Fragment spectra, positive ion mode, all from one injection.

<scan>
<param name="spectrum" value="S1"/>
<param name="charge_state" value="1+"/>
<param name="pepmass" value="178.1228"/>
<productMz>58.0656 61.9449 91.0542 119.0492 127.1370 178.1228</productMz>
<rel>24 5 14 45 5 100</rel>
<ann>"C3H8N+" "" "C7H7+ (C4H9NO lost)" "C8H7O+ (C3H9N lost)" "" "precursor"</ann>
</scan>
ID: Composition C11H16NO+; not identified further. Retention time: 0.1 min.
Ranked candidates for C11H16NO [M]+: 0.34 (3-formylphenyl)methyl-trimethylazanium, C[N+](C)(C)Cc1cccc(C=O)c1 | 0.27 (2-formylphenyl)methyl-trimethylazanium, C[N+](C)(C)Cc1ccccc1C=O | 0.16 trimethyl(phenacyl)azanium, C[N+](C)(C)CC(=O)c1ccccc1 | 0.04 (4-formylphenyl)methyl-trimethylazanium, C[N+](C)(C)Cc1ccc(C=O)cc1 | 0.19 other

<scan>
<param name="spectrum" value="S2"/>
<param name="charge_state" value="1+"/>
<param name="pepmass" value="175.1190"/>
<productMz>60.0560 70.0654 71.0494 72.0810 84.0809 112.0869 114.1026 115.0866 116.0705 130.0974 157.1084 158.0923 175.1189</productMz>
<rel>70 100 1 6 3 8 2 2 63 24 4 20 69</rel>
<ann>"" "C4H8N+" "" "C4H10N+" "" "C5H10N3+ (CH5NO2 lost)" "C5H12N3+ (CH3NO2 lost)" "C5H11N2O+ (CH4N2O lost)" "C5H10NO2+ (CH5N3 lost)" "C5H12N3O+ (CH3NO lost)" "C6H13N4O+ (H2O lost)" "C6H12N3O2+ (NH3 lost)" "precursor"</ann>
</scan>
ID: C6H14N4O2, seen as [M+H]+. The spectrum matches Arginine, O=C(O)C(N)CCCN=C(N)N (MSI level 2). Retention time: 0.3 min.

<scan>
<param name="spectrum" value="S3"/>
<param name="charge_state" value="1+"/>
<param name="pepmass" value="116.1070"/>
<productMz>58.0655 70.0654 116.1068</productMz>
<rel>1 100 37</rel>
<ann>"" "C4H8N+ (C2H6O lost)" "precursor"</ann>
</scan>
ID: Composition C6H14NO+; not identified further. Retention time: 0.3 min.

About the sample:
Source given for the study: environmental samples
Mass spectrometer: Q Exactive
Method: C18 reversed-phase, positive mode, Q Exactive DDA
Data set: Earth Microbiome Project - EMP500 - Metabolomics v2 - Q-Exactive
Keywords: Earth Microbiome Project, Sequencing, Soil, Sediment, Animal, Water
